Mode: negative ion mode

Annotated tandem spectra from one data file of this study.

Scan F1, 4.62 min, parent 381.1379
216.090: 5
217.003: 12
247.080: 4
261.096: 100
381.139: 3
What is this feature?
No annotation.

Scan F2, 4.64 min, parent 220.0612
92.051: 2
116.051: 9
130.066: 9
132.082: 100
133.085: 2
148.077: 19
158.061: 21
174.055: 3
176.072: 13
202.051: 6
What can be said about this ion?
Ion C11H10NO4-, likely [M-H]- of C11H11NO4; structure open.
Peak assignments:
- m/z 202.051 C11H8NO3- loss of H2O
- m/z 176.072 C10H10NO2- loss of CO2
- m/z 158.061 C10H8NO- loss of CH2O3
- m/z 148.077 C9H10NO- loss of C2O3
- m/z 132.082 C9H10N- loss of C2O4
- m/z 130.066 C9H8N- loss of C2H2O4
- m/z 116.051 C8H6N-
Possible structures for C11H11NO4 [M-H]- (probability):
- 3-(carboxymethyl)-2,3-dihydro-1H-indole-2-carboxylic acid, O=C(O)CC1c2ccccc2NC1C(=O)O, p=0.19
- something else, p=0.81

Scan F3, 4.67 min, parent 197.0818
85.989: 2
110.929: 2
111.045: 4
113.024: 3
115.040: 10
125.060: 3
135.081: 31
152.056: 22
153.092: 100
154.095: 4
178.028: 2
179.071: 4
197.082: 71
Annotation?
Ion C10H13O4-, likely [M-H]- of C10H14O4; structure open.
Peak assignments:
- m/z 197.082 C10H13O4- precursor
- m/z 153.092 C9H13O2- loss of CO2
- m/z 135.081 C9H11O- loss of CH2O3
- m/z 115.040 C5H7O3- loss of C5H6O
- m/z 111.045 C6H7O2- loss of C4H6O2
Possible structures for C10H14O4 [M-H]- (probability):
- O=C(O)CCCC1C(=O)CCCC1=O (in silico), p=0.12
- 4-(2,5-dimethyl-4-oxofuran-3-yl)butanoic acid, CC1=C(CCCC(=O)O)C(=O)C(C)O1, p=0.06
- something else, p=0.82

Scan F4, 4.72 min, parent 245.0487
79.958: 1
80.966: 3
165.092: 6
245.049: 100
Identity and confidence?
Ion C10H13O5S-, likely [M-H]- of C10H14O5S; structure open. Class: Organic sulfuric acids and derivatives.
Peak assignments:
- m/z 245.049 C10H13O5S- precursor
- m/z 165.092 C10H13O2- loss of SO3
- m/z 80.966 HO3S-
Possible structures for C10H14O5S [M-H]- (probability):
- (3-tert-butyl-4-hydroxyphenyl) hydrogen sulfate, CC(C)(C)c1cc(OS(=O)(=O)O)ccc1O, p=0.41
- (2-tert-butyl-4-hydroxyphenyl) hydrogen sulfate, CC(C)(C)c1cc(O)ccc1OS(=O)(=O)O (in silico), p=0.06
- something else, p=0.53

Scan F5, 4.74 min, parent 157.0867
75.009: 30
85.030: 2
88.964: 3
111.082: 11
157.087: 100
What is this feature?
The ion is C8H13O3-.
Peak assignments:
- m/z 157.087 C8H13O3- precursor
- m/z 111.082 C7H11O- loss of CH2O2
- m/z 85.030 C4H5O2- loss of C4H8O
- m/z 75.009 C2H3O3- loss of C6H10

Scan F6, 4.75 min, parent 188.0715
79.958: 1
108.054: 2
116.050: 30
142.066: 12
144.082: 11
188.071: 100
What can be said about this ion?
The ion is C11H10NO2-. Class: Indoles and derivatives.
Peak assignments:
- m/z 188.071 C11H10NO2- precursor
- m/z 144.082 C10H10N- loss of CO2
- m/z 142.066 C10H8N- loss of CH2O2
- m/z 116.050 C8H6N- loss of C3H4O2

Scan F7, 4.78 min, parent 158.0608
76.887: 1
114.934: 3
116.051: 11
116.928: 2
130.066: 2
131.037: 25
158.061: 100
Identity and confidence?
Ion C10H8NO-, likely [M-H]- of C10H9NO; structure open.
Peak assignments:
- m/z 158.061 C10H8NO- precursor
- m/z 131.037 C8H5NO-•
- m/z 130.066 C9H8N- loss of CO
- m/z 116.051 C8H6N- loss of C2H2O
Possible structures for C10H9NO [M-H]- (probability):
- 2-(oxiran-2-yl)isoindole, c1ccc2cn(C3CO3)cc2c1, p=0.12
- 2-hydroxy-1,3-dimethylideneisoindole, C=c1c2ccccc2c(=C)n1O, p=0.04
- something else, p=0.84

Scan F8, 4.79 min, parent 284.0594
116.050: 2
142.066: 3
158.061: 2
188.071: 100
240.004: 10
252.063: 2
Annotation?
Ion C12H14NO5S-, likely [M-H]- of C12H15NO5S; structure open.
Peak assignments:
- m/z 188.071 C11H10NO2- loss of CH4O3S

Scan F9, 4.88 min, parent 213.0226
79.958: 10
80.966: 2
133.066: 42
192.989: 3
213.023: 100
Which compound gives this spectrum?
Ion C9H9O4S-, likely [M-H]- of C9H10O4S; structure open. Class: Organic sulfuric acids and derivatives.
Peak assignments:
- m/z 213.023 C9H9O4S- precursor
- m/z 133.066 C9H9O- loss of SO3
Possible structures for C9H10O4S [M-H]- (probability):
- (4-prop-1-enylphenyl) hydrogen sulfate, CC=Cc1ccc(OS(=O)(=O)O)cc1 (in silico), p=0.13
- something else, p=0.87

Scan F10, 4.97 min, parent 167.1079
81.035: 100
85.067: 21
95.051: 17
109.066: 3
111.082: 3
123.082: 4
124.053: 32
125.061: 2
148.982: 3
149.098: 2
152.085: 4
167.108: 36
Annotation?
The ion is C10H15O2-.
Peak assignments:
- m/z 167.108 C10H15O2- precursor
- m/z 124.053 C7H8O2-•
- m/z 123.082 C8H11O- loss of C2H4O
- m/z 85.067 C5H9O- loss of C5H6O
- m/z 81.035 C5H5O- loss of C5H10O

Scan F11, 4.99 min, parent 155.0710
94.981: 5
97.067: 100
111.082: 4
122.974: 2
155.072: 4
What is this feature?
Ion C8H11O3-, likely [M-H]- of C8H12O3; structure open.
Peak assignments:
- m/z 155.072 C8H11O3- precursor
- m/z 111.082 C7H11O- loss of CO2
- m/z 97.067 C6H9O- loss of C2H2O2

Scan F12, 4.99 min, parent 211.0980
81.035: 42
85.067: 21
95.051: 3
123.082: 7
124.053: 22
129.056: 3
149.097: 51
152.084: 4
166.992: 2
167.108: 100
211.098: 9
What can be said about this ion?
Ion C11H15O4-, likely [M-H]- of C11H16O4; structure open.
Peak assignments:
- m/z 211.098 C11H15O4- precursor
- m/z 167.108 C10H15O2- loss of CO2
- m/z 149.097 C10H13O- loss of CH2O3
- m/z 124.053 C7H8O2-•
- m/z 123.082 C8H11O- loss of C3H4O3
- m/z 85.067 C5H9O-
- m/z 81.035 C5H5O-

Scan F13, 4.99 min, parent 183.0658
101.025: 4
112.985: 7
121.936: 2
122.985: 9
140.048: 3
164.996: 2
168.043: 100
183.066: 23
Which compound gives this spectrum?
Ion C9H11O4-, likely [M-H]- of C9H12O4; structure open.
Peak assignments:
- m/z 183.066 C9H11O4- precursor
- m/z 168.043 C8H8O4-•
- m/z 101.025 C4H5O3- loss of C5H6O
Possible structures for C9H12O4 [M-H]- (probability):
- 2-methoxy-4,6-dimethylbenzene-1,3,5-triol, COc1c(O)c(C)c(O)c(C)c1O, p=0.12
- 3,4,5-Trimethoxyphenol, COc1cc(O)cc(OC)c1OC, p=0.05
- 5-(2-hydroxyethyl)-2-methoxybenzene-1,3-diol, COc1c(O)cc(CCO)cc1O, p=0.03
- something else, p=0.80

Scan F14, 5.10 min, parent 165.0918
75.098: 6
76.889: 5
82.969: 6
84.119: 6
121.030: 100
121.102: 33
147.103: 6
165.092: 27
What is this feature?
Ion C10H13O2-, likely [M-H]- of C10H14O2; structure open.
Peak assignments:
- m/z 165.092 C10H13O2- precursor
- m/z 121.102 C9H13- loss of CO2
- m/z 121.030 C7H5O2- loss of C3H8
Possible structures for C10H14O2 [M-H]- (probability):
- Perillic acid, C=C(C)C1CC=C(C(=O)O)CC1, p=0.33
- something else, p=0.67

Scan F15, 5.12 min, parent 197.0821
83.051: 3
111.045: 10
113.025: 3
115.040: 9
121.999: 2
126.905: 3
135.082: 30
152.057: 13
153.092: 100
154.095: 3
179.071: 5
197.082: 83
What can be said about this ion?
Ion C10H13O4-, likely [M-H]- of C10H14O4; structure open.
Peak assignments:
- m/z 197.082 C10H13O4- precursor
- m/z 179.071 C10H11O3- loss of H2O
- m/z 153.092 C9H13O2- loss of CO2
- m/z 135.082 C9H11O- loss of CH2O3
- m/z 115.040 C5H7O3- loss of C5H6O
- m/z 111.045 C6H7O2- loss of C4H6O2
Possible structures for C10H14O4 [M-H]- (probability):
- O=C(O)CCCC1C(=O)CCCC1=O (in silico), p=0.12
- 4-(2,5-dimethyl-4-oxofuran-3-yl)butanoic acid, CC1=C(CCCC(=O)O)C(=O)C(C)O1, p=0.06
- something else, p=0.82

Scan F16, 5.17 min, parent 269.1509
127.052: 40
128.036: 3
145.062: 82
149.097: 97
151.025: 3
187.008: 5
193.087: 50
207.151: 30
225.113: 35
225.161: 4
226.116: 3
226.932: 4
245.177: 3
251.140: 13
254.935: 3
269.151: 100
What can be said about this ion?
Formula C13H22N2O4 ([M-H]-), rings plus double bonds: 4. No structure assigned.
Peak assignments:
- m/z 269.151 C13H21N2O4- precursor
- m/z 251.140 C13H19N2O3- loss of H2O
- m/z 225.113 C12H17O4- loss of CH4N2
- m/z 207.151 C12H19N2O- loss of CH2O3
- m/z 193.087 C11H13O3- loss of C2H8N2O
- m/z 149.097 C10H13O-
- m/z 145.062 C5H9N2O3-
- m/z 127.052 C5H7N2O2-

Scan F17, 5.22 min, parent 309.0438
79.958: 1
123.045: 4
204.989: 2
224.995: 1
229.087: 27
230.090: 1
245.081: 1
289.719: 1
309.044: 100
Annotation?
Ion C14H13O6S-, likely [M-H]- of C14H14O6S; structure open. Class: Stilbenes.
Peak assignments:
- m/z 309.044 C14H13O6S- precursor
- m/z 245.081 C14H13O4- loss of O2S
- m/z 229.087 C14H13O3- loss of SO3
- m/z 123.045 C7H7O2-

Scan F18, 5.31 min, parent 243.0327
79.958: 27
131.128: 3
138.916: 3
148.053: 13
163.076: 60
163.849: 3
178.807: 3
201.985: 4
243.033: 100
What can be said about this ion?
Ion C10H11O5S-, likely [M-H]- of C10H12O5S; structure open. Class: Organic sulfuric acids and derivatives.
Peak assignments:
- m/z 243.033 C10H11O5S- precursor
- m/z 163.076 C10H11O2- loss of SO3
- m/z 148.053 C9H8O2-•
Possible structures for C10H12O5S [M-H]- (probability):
- eugenol sulfate, C=CCc1ccc(OS(=O)(=O)O)c(OC)c1, p=0.37
- something else, p=0.63

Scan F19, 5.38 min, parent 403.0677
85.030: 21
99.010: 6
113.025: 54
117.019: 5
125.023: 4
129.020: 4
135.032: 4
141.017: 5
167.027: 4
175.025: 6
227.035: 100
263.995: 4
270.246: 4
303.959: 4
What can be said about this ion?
Ion C19H15O10-, likely [M-H]- of C19H16O10; structure open.
Peak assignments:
- m/z 227.035 C13H7O4-
- m/z 175.025 C6H7O6-
- m/z 129.020 C5H5O4-
- m/z 117.019 C4H5O4-
- m/z 113.025 C5H5O3-
- m/z 85.030 C4H5O2-
Possible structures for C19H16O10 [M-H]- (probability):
- O=C(O)C1OC(Oc2ccc3c(c2)oc(=O)c2cc(O)ccc23)C(O)C(O)C1O, p=0.05
- Euxanthic acid, O=C(O)C1OC(Oc2ccc3oc4cccc(O)c4c(=O)c3c2)C(O)C(O)C1O, p=0.04
- urolithin A 8-O-glucuronide, O=C(O)C1OC(Oc2ccc3c(c2)c(=O)oc2cc(O)ccc23)C(O)C(O)C1O, p=0.04
- something else, p=0.87

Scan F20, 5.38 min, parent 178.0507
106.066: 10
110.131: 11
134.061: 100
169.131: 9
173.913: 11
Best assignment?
Ion C9H8NO3-, likely [M-H]- of C9H9NO3; structure open.
Peak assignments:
- m/z 134.061 C8H8NO- loss of CO2
- m/z 106.066 C7H8N- loss of C2O3
Possible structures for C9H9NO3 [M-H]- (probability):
- Hippuric acid, O=C(O)CNC(=O)c1ccccc1, p=0.17
- 4-Acetamidobenzoic acid, CC(=O)Nc1ccc(C(=O)O)cc1, p=0.04
- something else, p=0.79

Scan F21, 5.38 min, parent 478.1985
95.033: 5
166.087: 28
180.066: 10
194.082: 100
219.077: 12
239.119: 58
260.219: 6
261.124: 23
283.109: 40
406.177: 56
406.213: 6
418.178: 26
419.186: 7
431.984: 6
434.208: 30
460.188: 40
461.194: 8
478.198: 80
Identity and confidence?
The ion is C26H28N3O6-. Class: Tetrapyrroles and derivatives.
Peak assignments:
- m/z 478.198 C26H28N3O6- precursor
- m/z 460.188 C26H26N3O5- loss of H2O
- m/z 434.208 C25H28N3O4- loss of CO2
- m/z 418.178 C24H24N3O4- loss of C2H4O2
- m/z 406.213 C24H28N3O3- loss of C2O3
- m/z 406.177 C23H24N3O4- loss of C3H4O2
- m/z 283.109 C16H15N2O3-
- m/z 261.124 C14H17N2O3-
- m/z 239.119 C15H15N2O-
- m/z 219.077 C11H11N2O3-
- m/z 194.082 C10H12NO3-
- m/z 180.066 C9H10NO3-
- m/z 166.087 C9H12NO2-

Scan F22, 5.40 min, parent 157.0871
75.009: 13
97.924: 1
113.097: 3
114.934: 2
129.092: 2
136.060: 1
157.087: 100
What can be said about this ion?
The ion is C8H13O3-.
Peak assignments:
- m/z 157.087 C8H13O3- precursor
- m/z 129.092 C7H13O2- loss of CO
- m/z 113.097 C7H13O- loss of CO2
- m/z 75.009 C2H3O3- loss of C6H10

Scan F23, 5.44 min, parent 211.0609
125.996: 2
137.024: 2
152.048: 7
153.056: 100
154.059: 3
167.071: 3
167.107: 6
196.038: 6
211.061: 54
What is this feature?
The ion is C10H11O5-. Class: Benzene and substituted derivatives.
Peak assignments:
- m/z 211.061 C10H11O5- precursor
- m/z 153.056 C8H9O3- loss of C2H2O2

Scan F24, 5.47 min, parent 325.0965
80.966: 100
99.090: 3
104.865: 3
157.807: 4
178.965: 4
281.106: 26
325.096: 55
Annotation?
Ion C12H21O8S-, likely [M-H]- of C12H22O8S; structure open. Class: Fatty Acyls.
Peak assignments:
- m/z 325.096 C12H21O8S- precursor
- m/z 281.106 C11H21O6S- loss of CO2
- m/z 178.965 C4H3O6S-
- m/z 80.966 HO3S-

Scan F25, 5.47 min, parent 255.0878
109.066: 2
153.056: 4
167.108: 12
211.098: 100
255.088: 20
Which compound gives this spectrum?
Ion C12H15O6-, likely [M-H]- of C12H16O6; structure open.
Peak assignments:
- m/z 255.088 C12H15O6- precursor
- m/z 211.098 C11H15O4- loss of CO2
- m/z 167.108 C10H15O2- loss of C2O4

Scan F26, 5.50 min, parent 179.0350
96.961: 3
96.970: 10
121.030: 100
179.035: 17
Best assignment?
Ion C9H7O4-, likely [M-H]- of C9H8O4; structure open.
Peak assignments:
- m/z 179.035 C9H7O4- precursor
- m/z 121.030 C7H5O2- loss of C2H2O2
Possible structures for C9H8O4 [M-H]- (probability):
- 2-Formylphenoxyacetic acid, O=Cc1ccccc1OCC(=O)O, p=0.37
- 2-(3-formylphenoxy)acetic acid, O=Cc1cccc(OCC(=O)O)c1, p=0.03
- something else, p=0.60

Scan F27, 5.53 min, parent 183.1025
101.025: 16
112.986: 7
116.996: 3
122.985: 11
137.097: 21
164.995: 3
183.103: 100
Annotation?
The ion is C10H15O3-.
Peak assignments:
- m/z 183.103 C10H15O3- precursor
- m/z 137.097 C9H13O- loss of CH2O2
- m/z 101.025 C4H5O3- loss of C6H10

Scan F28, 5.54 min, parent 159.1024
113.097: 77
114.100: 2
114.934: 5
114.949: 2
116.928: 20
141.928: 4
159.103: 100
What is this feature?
The ion is C8H15O3-.
Peak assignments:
- m/z 159.103 C8H15O3- precursor
- m/z 113.097 C7H13O- loss of CH2O2

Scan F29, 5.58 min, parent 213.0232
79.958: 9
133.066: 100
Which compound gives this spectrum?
Ion C9H9O4S-, likely [M-H]- of C9H10O4S; structure open. Class: Organic sulfuric acids and derivatives.
Peak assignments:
- m/z 133.066 C9H9O- loss of SO3
Possible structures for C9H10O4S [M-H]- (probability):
- (4-prop-1-enylphenyl) hydrogen sulfate, CC=Cc1ccc(OS(=O)(=O)O)cc1 (in silico), p=0.13
- something else, p=0.87
